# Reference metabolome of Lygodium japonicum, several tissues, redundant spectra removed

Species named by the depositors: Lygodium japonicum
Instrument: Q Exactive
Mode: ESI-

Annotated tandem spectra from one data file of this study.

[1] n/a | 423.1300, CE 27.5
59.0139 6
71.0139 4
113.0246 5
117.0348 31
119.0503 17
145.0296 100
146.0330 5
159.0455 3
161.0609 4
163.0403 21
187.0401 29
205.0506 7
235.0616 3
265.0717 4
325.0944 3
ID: Likely formula C20H24O10 ([M-H]-, ion C20H23O10-). Likely class: Cinnamic acids and derivatives.
Peak formulas, by exact mass: 265.0717: C13H13O6- (C7H10O4 lost); 205.0506: C11H9O4-; 187.0401: C11H7O3-; 163.0403: C9H7O3-; 161.0609: C10H9O2-; 145.0296: C9H5O2-; 119.0503: C8H7O-; 117.0348: C8H5O-; 113.0246: C5H5O3-; 59.0139: C2H3O2-

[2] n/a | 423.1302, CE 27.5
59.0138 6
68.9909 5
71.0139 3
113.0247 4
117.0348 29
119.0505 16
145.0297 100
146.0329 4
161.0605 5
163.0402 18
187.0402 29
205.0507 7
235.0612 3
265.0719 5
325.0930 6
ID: Likely formula C20H24O10 ([M-H]-, ion C20H23O10-). Likely class: Cinnamic acids and derivatives.
Peak formulas, by exact mass: 325.0930: C15H17O8- (C5H6O2 lost); 265.0719: C13H13O6- (C7H10O4 lost); 205.0507: C11H9O4-; 187.0402: C11H7O3-; 163.0402: C9H7O3-; 161.0605: C10H9O2-; 145.0297: C9H5O2-; 119.0505: C8H7O-; 117.0348: C8H5O-; 113.0247: C5H5O3-; 59.0138: C2H3O2-

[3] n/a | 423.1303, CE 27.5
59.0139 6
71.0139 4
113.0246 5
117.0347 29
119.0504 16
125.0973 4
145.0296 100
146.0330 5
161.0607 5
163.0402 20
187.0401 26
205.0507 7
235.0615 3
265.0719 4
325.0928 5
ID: Likely formula C20H24O10 ([M-H]-, ion C20H23O10-). Likely class: Cinnamic acids and derivatives.
Peak formulas, by exact mass: 325.0928: C15H17O8- (C5H6O2 lost); 265.0719: C13H13O6- (C7H10O4 lost); 205.0507: C11H9O4-; 187.0401: C11H7O3-; 163.0402: C9H7O3-; 161.0607: C10H9O2-; 145.0296: C9H5O2-; 119.0504: C8H7O-; 117.0347: C8H5O-; 113.0246: C5H5O3-; 59.0139: C2H3O2-

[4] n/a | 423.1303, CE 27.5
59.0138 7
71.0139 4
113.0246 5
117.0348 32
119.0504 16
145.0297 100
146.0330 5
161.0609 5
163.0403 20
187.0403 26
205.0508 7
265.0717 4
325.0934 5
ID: Likely formula C20H24O10 ([M-H]-, ion C20H23O10-). Likely class: Cinnamic acids and derivatives.
Peak formulas, by exact mass: 325.0934: C15H17O8- (C5H6O2 lost); 265.0717: C13H13O6- (C7H10O4 lost); 205.0508: C11H9O4-; 187.0403: C11H7O3-; 163.0403: C9H7O3-; 161.0609: C10H9O2-; 145.0297: C9H5O2-; 119.0504: C8H7O-; 117.0348: C8H5O-; 113.0246: C5H5O3-; 71.0139: C3H3O2-; 59.0138: C2H3O2-

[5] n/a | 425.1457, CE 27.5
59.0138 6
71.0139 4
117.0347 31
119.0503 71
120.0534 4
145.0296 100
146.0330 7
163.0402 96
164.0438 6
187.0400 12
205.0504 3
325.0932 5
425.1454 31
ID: Likely formula C20H26O10 ([M-H]-, ion C20H25O10-).
Peak formulas, by exact mass: 425.1454: precursor; 325.0932: C15H17O8- (C5H8O2 lost); 187.0400: C11H7O3-; 163.0402: C9H7O3-; 145.0296: C9H5O2-; 119.0503: C8H7O-; 117.0347: C8H5O-; 71.0139: C3H3O2-; 59.0138: C2H3O2-

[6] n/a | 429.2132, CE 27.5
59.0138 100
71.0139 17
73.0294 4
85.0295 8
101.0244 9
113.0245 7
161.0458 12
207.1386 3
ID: The ion is C21H33O9-.
Peak formulas, by exact mass: 161.0458: C6H9O5-; 113.0245: C5H5O3-; 101.0244: C4H5O3-; 85.0295: C4H5O2-; 73.0294: C3H5O2-; 71.0139: C3H3O2-; 59.0138: C2H3O2-

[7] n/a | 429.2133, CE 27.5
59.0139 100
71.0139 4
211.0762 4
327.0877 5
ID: The ion is C21H33O9-.
Peak formulas, by exact mass: 71.0139: C3H3O2-; 59.0139: C2H3O2-

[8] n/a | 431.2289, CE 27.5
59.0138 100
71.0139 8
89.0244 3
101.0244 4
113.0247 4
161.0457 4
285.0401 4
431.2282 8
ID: The ion is C21H35O9-.
Peak formulas, by exact mass: 431.2282: precursor; 161.0457: C6H9O5-; 101.0244: C4H5O3-; 71.0139: C3H3O2-; 59.0138: C2H3O2-

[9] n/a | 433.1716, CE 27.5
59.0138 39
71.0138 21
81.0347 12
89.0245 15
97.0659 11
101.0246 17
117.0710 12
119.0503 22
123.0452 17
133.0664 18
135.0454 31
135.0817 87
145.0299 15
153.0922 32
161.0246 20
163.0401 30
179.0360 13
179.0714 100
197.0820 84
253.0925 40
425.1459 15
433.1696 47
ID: The ion is C19H29O11-.
Peak formulas, by exact mass: 433.1696: precursor; 197.0820: C10H13O4-; 179.0714: C10H11O3-; 179.0360: C9H7O4-; 163.0401: C9H7O3-; 161.0246: C9H5O3-; 153.0922: C9H13O2-; 145.0299: C9H5O2-; 135.0817: C9H11O-; 135.0454: C8H7O2-; 133.0664: C9H9O-; 123.0452: C7H7O2-; 119.0503: C8H7O-; 117.0710: C9H9-; 101.0246: C4H5O3-; 97.0659: C6H9O-; 89.0245: C3H5O3-; 81.0347: C5H5O-; 71.0138: C3H3O2-; 59.0138: C2H3O2-

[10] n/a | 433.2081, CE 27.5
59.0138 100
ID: The ion is C20H33O10-.
Peak formulas, by exact mass: 59.0138: C2H3O2-

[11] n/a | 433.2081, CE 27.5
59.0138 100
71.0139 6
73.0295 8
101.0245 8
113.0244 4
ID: The ion is C20H33O10-.
Peak formulas, by exact mass: 113.0244: C5H5O3-; 101.0245: C4H5O3-; 73.0295: C3H5O2-; 71.0139: C3H3O2-; 59.0138: C2H3O2-

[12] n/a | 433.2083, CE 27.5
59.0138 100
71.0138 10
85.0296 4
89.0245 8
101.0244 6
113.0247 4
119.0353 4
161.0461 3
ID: The ion is C20H33O10-.
Peak formulas, by exact mass: 113.0247: C5H5O3-; 101.0244: C4H5O3-; 89.0245: C3H5O3-; 71.0138: C3H3O2-; 59.0138: C2H3O2-

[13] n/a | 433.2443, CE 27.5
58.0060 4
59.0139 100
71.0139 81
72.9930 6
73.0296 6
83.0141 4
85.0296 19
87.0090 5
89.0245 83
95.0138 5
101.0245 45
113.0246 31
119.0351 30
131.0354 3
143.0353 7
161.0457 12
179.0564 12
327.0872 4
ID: Likely formula C21H38O9 ([M-H]-, ion C21H37O9-).
Peak formulas, by exact mass: 179.0564: C6H11O6-; 161.0457: C6H9O5-; 143.0353: C6H7O4-; 119.0351: C4H7O4-; 113.0246: C5H5O3-; 101.0245: C4H5O3-; 95.0138: C5H3O2-; 89.0245: C3H5O3-; 87.0090: C3H3O3-; 85.0296: C4H5O2-; 73.0296: C3H5O2-; 72.9930: C2HO3-; 71.0139: C3H3O2-; 59.0139: C2H3O2-

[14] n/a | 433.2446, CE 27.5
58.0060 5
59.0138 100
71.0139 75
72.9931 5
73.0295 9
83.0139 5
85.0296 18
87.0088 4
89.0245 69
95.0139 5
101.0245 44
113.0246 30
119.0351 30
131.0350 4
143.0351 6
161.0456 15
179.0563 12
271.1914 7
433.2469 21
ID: The ion is C21H37O9-.
Peak formulas, by exact mass: 433.2469: precursor; 271.1914: C15H27O4- (C6H10O5 lost); 179.0563: C6H11O6-; 161.0456: C6H9O5-; 143.0351: C6H7O4-; 119.0351: C4H7O4-; 113.0246: C5H5O3-; 101.0245: C4H5O3-; 95.0139: C5H3O2-; 89.0245: C3H5O3-; 87.0088: C3H3O3-; 85.0296: C4H5O2-; 83.0139: C4H3O2-; 73.0295: C3H5O2-; 72.9931: C2HO3-; 71.0139: C3H3O2-; 59.0138: C2H3O2-

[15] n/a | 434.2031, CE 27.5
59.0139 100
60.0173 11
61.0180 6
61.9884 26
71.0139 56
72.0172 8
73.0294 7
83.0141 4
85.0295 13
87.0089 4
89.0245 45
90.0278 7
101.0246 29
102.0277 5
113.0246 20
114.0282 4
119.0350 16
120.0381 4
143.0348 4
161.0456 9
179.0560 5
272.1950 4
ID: Tentative composition C19H32NO10-.
Peak formulas, by exact mass: 179.0560: C6H11O6-; 161.0456: C6H9O5-; 119.0350: C4H7O4-; 113.0246: C5H5O3-; 101.0246: C4H5O3-; 89.0245: C3H5O3-; 85.0295: C4H5O2-; 73.0294: C3H5O2-; 71.0139: C3H3O2-; 59.0139: C2H3O2-

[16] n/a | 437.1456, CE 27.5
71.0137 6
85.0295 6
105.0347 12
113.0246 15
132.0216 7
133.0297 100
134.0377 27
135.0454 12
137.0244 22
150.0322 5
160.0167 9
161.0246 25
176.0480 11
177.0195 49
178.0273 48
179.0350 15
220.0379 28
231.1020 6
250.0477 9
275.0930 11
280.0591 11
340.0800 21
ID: Likely formula C21H26O10 ([M-H]-, ion C21H25O10-). Likely class: Cinnamic acids and derivatives.
Peak formulas, by exact mass: 340.0800: C15H16O9-•; 280.0591: C13H12O7-•; 275.0930: C15H15O5- (C6H10O5 lost); 220.0379: C11H8O5-•; 179.0350: C9H7O4-; 178.0273: C9H6O4-•; 177.0195: C9H5O4-; 176.0480: C10H8O3-•; 161.0246: C9H5O3-; 137.0244: C7H5O3-; 135.0454: C8H7O2-; 134.0377: C8H6O2-•; 133.0297: C8H5O2-; 113.0246: C5H5O3-; 105.0347: C7H5O-; 85.0295: C4H5O2-; 71.0137: C3H3O2-

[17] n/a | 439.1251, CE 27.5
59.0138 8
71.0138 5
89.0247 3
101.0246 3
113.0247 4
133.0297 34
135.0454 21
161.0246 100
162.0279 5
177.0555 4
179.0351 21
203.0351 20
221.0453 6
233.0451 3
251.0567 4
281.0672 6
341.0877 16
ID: Likely formula C20H24O11 ([M-H]-, ion C20H23O11-). Likely class: Cinnamic acids and derivatives.
Peak formulas, by exact mass: 341.0877: C15H17O9- (C5H6O2 lost); 281.0672: C13H13O7- (C7H10O4 lost); 221.0453: C11H9O5-; 203.0351: C11H7O4-; 179.0351: C9H7O4-; 161.0246: C9H5O3-; 135.0454: C8H7O2-; 133.0297: C8H5O2-; 71.0138: C3H3O2-; 59.0138: C2H3O2-

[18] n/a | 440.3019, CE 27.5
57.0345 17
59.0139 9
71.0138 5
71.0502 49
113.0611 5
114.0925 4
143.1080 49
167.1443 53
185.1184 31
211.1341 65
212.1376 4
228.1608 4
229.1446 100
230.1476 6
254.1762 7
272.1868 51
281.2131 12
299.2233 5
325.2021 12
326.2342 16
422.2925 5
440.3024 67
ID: Likely formula C24H43NO6 ([M-H]-, ion C24H42NO6-).
Peak formulas, by exact mass: 440.3024: precursor; 422.2925: C24H40NO5- (H2O lost); 326.2342: C18H32NO4- (C6H10O2 lost); 325.2021: C18H29O5- (C6H13NO lost); 299.2233: C17H31O4- (C7H11NO2 lost); 281.2131: C17H29O3- (C7H13NO3 lost); 272.1868: C14H26NO4- (C10H16O2 lost); 254.1762: C14H24NO3- (C10H18O3 lost); 229.1446: C12H21O4-; 228.1608: C12H22NO3-; 211.1341: C12H19O3-; 185.1184: C10H17O3-; 167.1443: C11H19O-; 143.1080: C8H15O2-; 114.0925: C6H12NO-; 113.0611: C6H9O2-; 71.0502: C4H7O-; 71.0138: C3H3O2-; 59.0139: C2H3O2-; 57.0345: C3H5O-

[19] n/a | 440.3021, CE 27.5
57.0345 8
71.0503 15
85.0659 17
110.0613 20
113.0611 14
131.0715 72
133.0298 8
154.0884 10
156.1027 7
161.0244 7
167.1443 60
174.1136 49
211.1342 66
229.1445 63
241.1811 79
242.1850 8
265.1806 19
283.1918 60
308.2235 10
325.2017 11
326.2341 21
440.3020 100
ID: Likely formula C24H43NO6 ([M-H]-, ion C24H42NO6-).
Peak formulas, by exact mass: 440.3020: precursor; 326.2341: C18H32NO4- (C6H10O2 lost); 308.2235: C18H30NO3- (C6H12O3 lost); 283.1918: C16H27O4- (C8H15NO2 lost); 241.1811: C14H25O3- (C10H17NO3 lost); 229.1445: C12H21O4-; 211.1342: C12H19O3-; 174.1136: C8H16NO3-; 167.1443: C11H19O-; 161.0244: C9H5O3-; 156.1027: C8H14NO2-; 154.0884: C8H12NO2-; 133.0298: C8H5O2-; 131.0715: C6H11O3-; 113.0611: C6H9O2-; 110.0613: C6H8NO-; 85.0659: C5H9O-; 71.0503: C4H7O-; 57.0345: C3H5O-

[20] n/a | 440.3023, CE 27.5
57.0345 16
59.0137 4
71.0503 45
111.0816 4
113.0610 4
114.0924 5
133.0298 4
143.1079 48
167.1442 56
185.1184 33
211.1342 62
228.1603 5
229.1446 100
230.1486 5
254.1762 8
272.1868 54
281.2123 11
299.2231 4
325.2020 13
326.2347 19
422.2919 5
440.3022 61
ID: Likely formula C24H43NO6 ([M-H]-, ion C24H42NO6-).
Peak formulas, by exact mass: 440.3022: precursor; 422.2919: C24H40NO5- (H2O lost); 326.2347: C18H32NO4- (C6H10O2 lost); 325.2020: C18H29O5- (C6H13NO lost); 281.2123: C17H29O3- (C7H13NO3 lost); 272.1868: C14H26NO4- (C10H16O2 lost); 254.1762: C14H24NO3- (C10H18O3 lost); 229.1446: C12H21O4-; 228.1603: C12H22NO3-; 211.1342: C12H19O3-; 185.1184: C10H17O3-; 167.1442: C11H19O-; 143.1079: C8H15O2-; 114.0924: C6H12NO-; 113.0610: C6H9O2-; 111.0816: C7H11O-; 71.0503: C4H7O-; 57.0345: C3H5O-

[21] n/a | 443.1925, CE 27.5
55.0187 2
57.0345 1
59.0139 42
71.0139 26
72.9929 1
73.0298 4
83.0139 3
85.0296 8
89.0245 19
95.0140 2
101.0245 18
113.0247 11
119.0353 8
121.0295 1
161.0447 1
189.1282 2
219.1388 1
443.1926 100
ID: Likely formula C21H32O10 ([M-H]-, ion C21H31O10-). Likely class: Prenol lipids.
Peak formulas, by exact mass: 443.1926: precursor; 189.1282: C13H17O-; 119.0353: C4H7O4-; 113.0247: C5H5O3-; 101.0245: C4H5O3-; 95.0140: C5H3O2-; 89.0245: C3H5O3-; 85.0296: C4H5O2-; 83.0139: C4H3O2-; 73.0298: C3H5O2-; 71.0139: C3H3O2-; 59.0139: C2H3O2-; 55.0187: C3H3O-
Possible structures for C21H32O10 [M-H]- (probability): dihydrophaseic acid 4-O-glucoside, CC(C=CC1(O)C2(C)COC1(C)CC(OC1OC(CO)C(O)C(O)C1O)C2)=CC(=O)O: 16%; something else: 84%

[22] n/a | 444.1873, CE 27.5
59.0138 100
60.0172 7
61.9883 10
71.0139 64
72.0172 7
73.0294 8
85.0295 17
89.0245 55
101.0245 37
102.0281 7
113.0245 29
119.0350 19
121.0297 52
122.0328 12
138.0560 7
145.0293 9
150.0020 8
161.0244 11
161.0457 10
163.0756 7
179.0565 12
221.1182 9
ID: Unassigned.

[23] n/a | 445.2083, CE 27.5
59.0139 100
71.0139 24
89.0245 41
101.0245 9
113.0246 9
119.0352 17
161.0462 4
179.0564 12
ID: Likely formula C21H34O10 ([M-H]-, ion C21H33O10-). Likely class: Prenol lipids.
Peak formulas, by exact mass: 179.0564: C6H11O6-; 161.0462: C6H9O5-; 119.0352: C4H7O4-; 113.0246: C5H5O3-; 101.0245: C4H5O3-; 89.0245: C3H5O3-; 71.0139: C3H3O2-; 59.0139: C2H3O2-
Possible structures (probability): CC(C=CC1(O)C(C)(C)CC(OC2OC(CO)C(O)C(O)C2O)CC1(C)O)=CC(=O)O as [M-H]-: 5%; CC(=O)C=CC=C1C(C)(C)CC(OC2OC(CO)C(O)C(O)C2O)CC1(C)O as [M+HCOO]-: 4%; CC(=CCC(COC1OC(CO)C(O)C(O)C1O)C(C)C(=O)O)CC1CC(C)C(=O)O1 as [M-H]-: 3%; something else: 88%

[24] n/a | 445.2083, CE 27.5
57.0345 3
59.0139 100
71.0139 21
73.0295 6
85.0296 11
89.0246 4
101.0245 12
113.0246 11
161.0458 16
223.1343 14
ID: The ion is C21H33O10-. Likely class: Prenol lipids.
Peak formulas, by exact mass: 223.1343: C13H19O3-; 161.0458: C6H9O5-; 113.0246: C5H5O3-; 101.0245: C4H5O3-; 89.0246: C3H5O3-; 85.0296: C4H5O2-; 73.0295: C3H5O2-; 71.0139: C3H3O2-; 59.0139: C2H3O2-

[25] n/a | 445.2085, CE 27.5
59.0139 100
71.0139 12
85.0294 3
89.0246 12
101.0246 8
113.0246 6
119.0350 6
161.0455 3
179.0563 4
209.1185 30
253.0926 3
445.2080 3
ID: Likely formula C21H34O10 ([M-H]-, ion C21H33O10-).
Peak formulas, by exact mass: 445.2080: precursor; 209.1185: C12H17O3-; 119.0350: C4H7O4-; 113.0246: C5H5O3-; 101.0246: C4H5O3-; 89.0246: C3H5O3-; 71.0139: C3H3O2-; 59.0139: C2H3O2-
